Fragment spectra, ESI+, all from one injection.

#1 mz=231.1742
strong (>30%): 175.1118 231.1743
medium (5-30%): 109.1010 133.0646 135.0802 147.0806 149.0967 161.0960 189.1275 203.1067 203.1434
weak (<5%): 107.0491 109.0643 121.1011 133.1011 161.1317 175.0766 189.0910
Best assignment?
Composition C16H23O+; not identified further. (p = 0.99). Elutes at 9.5 min.

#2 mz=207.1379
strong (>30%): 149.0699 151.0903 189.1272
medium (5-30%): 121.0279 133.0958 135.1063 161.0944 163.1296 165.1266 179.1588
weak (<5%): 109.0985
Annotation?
Composition C13H19O2+; not identified further. (p = 0.92). Elutes at 6.1 min.

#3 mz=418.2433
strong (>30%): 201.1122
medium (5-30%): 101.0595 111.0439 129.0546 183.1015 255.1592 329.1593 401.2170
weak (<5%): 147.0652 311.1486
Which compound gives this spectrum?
Formula C20H32O8, ion [M+NH4]+. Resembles (AA-BD)2 cylic (C1(=O)CCCCC(=O)OCCCCOC(=O)CCCCC(=O)OCCCCO1) but not peak for peak; possibly an isomer. Elutes at 7.1 min.

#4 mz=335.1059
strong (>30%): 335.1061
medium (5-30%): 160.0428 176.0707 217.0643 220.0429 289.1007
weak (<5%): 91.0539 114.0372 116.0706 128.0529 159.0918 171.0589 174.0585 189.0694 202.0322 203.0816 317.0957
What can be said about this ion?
Level 3: C16H18N2O4S | [M+H]+ | Penicillin G or isomer | CC1(C)SC2C(N=C(O)Cc3ccccc3)C(=O)N2C1C(=O)O. Compound class: Organic acids and derivatives > Carboxylic acids and derivatives. Elutes at 2.7 min.

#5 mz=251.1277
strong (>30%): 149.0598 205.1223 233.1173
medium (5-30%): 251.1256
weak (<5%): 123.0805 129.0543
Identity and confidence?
C14H19O4+; most likely C14H18O4 as [M+H]+. No structure assigned. Class: Organooxygen compounds. (p = 0.98). Elutes at 4.3 min.
Possible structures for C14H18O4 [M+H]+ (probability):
  5-(4-ethoxyphenyl)-3-methyl-5-oxopentanoic acid, CCOc1ccc(C(=O)CC(C)CC(=O)O)cc1, p=0.22
  6-(4-ethoxyphenyl)-6-oxohexanoic acid, CCOc1ccc(C(=O)CCCCC(=O)O)cc1, p=0.17
  not listed, p=0.61

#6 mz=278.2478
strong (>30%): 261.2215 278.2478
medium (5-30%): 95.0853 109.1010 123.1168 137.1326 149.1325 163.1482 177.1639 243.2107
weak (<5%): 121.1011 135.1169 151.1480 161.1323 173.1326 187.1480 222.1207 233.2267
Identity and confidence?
Composition C18H32NO+; not identified further. (p = 0.98). Elutes at 9.7 min.

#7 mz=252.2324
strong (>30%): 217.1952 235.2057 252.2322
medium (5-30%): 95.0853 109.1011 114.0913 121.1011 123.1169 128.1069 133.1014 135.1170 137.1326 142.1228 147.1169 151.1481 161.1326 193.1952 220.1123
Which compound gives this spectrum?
Composition C16H30NO+; not identified further. Class: Fatty Acyls. (p = 0.98). Elutes at 9.1 min.

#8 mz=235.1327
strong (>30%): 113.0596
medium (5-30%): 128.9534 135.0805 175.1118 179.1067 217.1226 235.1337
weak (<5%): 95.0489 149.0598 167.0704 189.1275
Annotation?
Composition C14H19O3+; not identified further. (p = 0.99). Elutes at 6.7 min.

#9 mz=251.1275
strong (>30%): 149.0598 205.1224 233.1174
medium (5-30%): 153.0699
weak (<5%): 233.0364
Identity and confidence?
C14H19O4+; most likely C14H18O4 as [M+H]+. No structure assigned. Class: Organooxygen compounds. (p = 0.99). Elutes at 3.2 min.
Possible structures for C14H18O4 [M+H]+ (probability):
  5-(4-ethoxyphenyl)-3-methyl-5-oxopentanoic acid, CCOc1ccc(C(=O)CC(C)CC(=O)O)cc1, p=0.22
  6-(4-ethoxyphenyl)-6-oxohexanoic acid, CCOc1ccc(C(=O)CCCCC(=O)O)cc1, p=0.17
  not listed, p=0.61

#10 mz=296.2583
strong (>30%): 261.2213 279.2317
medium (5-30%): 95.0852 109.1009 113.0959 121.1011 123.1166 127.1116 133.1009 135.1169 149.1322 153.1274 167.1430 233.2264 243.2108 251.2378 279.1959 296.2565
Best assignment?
Composition C18H34NO2+; not identified further. (p = 0.99). Elutes at 6.3 min.

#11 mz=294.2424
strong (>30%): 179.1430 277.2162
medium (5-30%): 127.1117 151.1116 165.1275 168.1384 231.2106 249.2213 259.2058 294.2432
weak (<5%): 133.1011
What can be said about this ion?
Composition C18H32NO2+; not identified further. (p = 1.00). Elutes at 8.5 min.

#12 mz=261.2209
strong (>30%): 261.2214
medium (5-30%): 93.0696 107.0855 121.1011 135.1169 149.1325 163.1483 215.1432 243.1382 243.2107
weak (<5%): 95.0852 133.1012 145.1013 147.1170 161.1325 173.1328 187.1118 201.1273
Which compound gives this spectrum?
Composition C18H29O+; not identified further. (p = 0.96). Elutes at 10.1 min.

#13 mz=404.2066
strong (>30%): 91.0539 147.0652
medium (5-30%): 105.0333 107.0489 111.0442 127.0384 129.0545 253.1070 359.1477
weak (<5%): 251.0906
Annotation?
Composition C22H30NO6+; not identified further. (p = 0.94). Elutes at 5.3 min.

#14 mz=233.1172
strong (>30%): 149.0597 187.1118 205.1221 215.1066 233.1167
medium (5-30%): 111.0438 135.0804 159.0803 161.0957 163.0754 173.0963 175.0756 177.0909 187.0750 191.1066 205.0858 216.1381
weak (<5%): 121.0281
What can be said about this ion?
Composition C14H17O3+; not identified further. (p = 0.99). Elutes at 5.4 min.

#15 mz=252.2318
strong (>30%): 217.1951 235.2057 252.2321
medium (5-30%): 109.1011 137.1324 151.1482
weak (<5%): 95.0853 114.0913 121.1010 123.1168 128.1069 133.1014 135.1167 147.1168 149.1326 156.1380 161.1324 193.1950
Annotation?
Composition C16H30NO+; not identified further. Class: Fatty Acyls. (p = 0.98). Elutes at 8.1 min.

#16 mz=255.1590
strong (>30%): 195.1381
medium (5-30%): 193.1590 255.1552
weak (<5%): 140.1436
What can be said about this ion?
Composition C14H23O4+; not identified further. (p = 0.99). Elutes at 4.4 min.

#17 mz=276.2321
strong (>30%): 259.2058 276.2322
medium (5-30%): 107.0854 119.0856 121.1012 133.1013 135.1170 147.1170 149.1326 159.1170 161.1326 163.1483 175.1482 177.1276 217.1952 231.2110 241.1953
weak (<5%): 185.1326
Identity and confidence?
Composition C18H30NO+; not identified further. (p = 0.98). Elutes at 9.0 min.

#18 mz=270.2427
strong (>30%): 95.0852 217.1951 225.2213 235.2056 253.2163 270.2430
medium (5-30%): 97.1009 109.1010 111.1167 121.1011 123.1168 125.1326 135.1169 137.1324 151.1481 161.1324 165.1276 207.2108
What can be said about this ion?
Composition C16H32NO2+; not identified further. (p = 0.99). Elutes at 9.7 min.

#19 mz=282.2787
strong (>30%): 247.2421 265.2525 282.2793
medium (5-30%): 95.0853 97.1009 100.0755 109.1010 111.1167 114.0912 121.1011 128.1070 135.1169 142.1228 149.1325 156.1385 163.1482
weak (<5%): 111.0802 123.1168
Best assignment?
C18H35NO, seen as [M+H]+: FA 18:1 amide. Class: fatty acid amide. Elutes at 7.8 min.

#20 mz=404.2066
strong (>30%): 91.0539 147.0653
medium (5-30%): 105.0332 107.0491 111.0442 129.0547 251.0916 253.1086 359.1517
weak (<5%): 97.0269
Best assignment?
Composition C22H30NO6+; not identified further. (p = 0.94). Elutes at 4.3 min.

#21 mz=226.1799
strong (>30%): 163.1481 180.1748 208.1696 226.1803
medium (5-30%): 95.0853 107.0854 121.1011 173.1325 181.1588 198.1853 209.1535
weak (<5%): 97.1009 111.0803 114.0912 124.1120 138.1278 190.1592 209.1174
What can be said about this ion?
Composition C13H24NO2+; not identified further. (p = 0.99). Elutes at 3.2 min.

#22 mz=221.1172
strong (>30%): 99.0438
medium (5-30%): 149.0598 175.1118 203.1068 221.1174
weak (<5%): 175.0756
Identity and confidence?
C13H17O3+; most likely C13H16O3 as [M+H]+. No structure assigned. (p = 0.97). Elutes at 6.1 min.
Possible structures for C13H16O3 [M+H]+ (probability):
  5-(4-ethoxyphenyl)-5-methyloxolan-2-one, CCOc1ccc(C2(C)CCC(=O)O2)cc1, p=0.10
  1-(4-ethoxyphenyl)pentane-1,4-dione, CCOc1ccc(C(=O)CCC(C)=O)cc1, p=0.04
  not listed, p=0.86

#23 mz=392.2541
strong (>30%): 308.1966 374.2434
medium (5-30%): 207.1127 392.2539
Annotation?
C21H34N3O4+; most likely C21H33N3O4 as [M+H]+. No structure assigned. Class: Benzene and substituted derivatives. (p = 0.99). Elutes at 9.9 min.
Possible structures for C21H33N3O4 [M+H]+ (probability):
  CC(C)(C)C(=O)Nc1cc(NC(=O)C(C)(C)C)c(O)c(NC(=O)C(C)(C)C)c1 (in silico), p=0.04
  CC(C)CC(=O)Nc1cc(NC(=O)CC(C)C)c(O)c(NC(=O)CC(C)C)c1 (in silico), p=0.04
  CCCCC(=O)Nc1cc(NC(=O)CCCC)c(O)c(NC(=O)CCCC)c1 (in silico), p=0.03
  not listed, p=0.89

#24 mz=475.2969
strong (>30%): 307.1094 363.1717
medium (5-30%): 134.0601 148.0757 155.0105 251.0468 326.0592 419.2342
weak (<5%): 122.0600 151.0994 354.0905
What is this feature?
C28H44O4P+; most likely C28H43O4P as [M+H]+. No structure assigned. Class: Organic phosphoric acids and derivatives. (p = 0.95). Elutes at 3.1 min.
Possible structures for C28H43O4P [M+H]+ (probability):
  bis(2,4-ditert-butylphenyl) hydrogen phosphate, CC(C)(C)c1ccc(OP(=O)(O)Oc2ccc(C(C)(C)C)cc2C(C)(C)C)c(C(C)(C)C)c1, p=0.34
  not listed, p=0.66

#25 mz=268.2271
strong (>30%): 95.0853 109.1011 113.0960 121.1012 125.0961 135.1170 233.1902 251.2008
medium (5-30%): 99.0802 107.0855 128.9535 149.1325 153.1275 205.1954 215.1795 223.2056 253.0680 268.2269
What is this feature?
Composition C16H30NO2+; not identified further. (p = 0.99). Elutes at 8.9 min.

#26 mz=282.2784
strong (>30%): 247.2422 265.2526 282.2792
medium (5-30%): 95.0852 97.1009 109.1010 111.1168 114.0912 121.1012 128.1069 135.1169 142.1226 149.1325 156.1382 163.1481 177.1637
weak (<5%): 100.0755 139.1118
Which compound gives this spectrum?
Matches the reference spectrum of FA 18:1 amide: C18H35NO, ion [M+H]+. Belongs to fatty acid amide. Elutes at 0.2 min.

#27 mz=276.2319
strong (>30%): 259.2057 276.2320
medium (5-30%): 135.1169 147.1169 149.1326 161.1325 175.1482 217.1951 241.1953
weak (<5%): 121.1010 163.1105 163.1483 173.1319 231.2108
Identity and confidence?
Composition C18H30NO+; not identified further. (p = 0.98). Elutes at 10.1 min.

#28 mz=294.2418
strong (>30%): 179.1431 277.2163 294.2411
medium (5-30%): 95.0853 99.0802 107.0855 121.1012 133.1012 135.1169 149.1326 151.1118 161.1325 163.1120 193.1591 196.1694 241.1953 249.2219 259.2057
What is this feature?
Composition C18H32NO2+; not identified further. (p = 0.99). Elutes at 10.3 min.

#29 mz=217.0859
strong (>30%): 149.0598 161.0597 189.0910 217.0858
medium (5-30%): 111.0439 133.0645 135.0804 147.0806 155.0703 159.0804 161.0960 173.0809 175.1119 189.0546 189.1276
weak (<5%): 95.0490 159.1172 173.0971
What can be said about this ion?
Composition C13H13O3+; not identified further. (p = 0.97). Elutes at 6.0 min.
Possible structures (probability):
  2-(4-ethoxybenzoyl)cyclopropane-1-carboxylic acid, CCOc1ccc(C(=O)C2CC2C(=O)O)cc1 as [M+H-H2O]+, p=0.08
  5-(4-ethoxyphenyl)furan-2-carbaldehyde, CCOc1ccc(-c2ccc(C=O)o2)cc1 as [M+H]+, p=0.03
  not listed, p=0.89

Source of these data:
Species: Homo sapiens
Instrument: LTQ Orbitrap Velos
Study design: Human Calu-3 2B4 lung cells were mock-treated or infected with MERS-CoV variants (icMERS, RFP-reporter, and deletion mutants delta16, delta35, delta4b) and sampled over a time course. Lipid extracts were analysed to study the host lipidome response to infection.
Material: Calu-3 2B4 cells
Treatment: icMERS-CoV infection
Method: lipidomics, positive mode
Time: 24 hours
Data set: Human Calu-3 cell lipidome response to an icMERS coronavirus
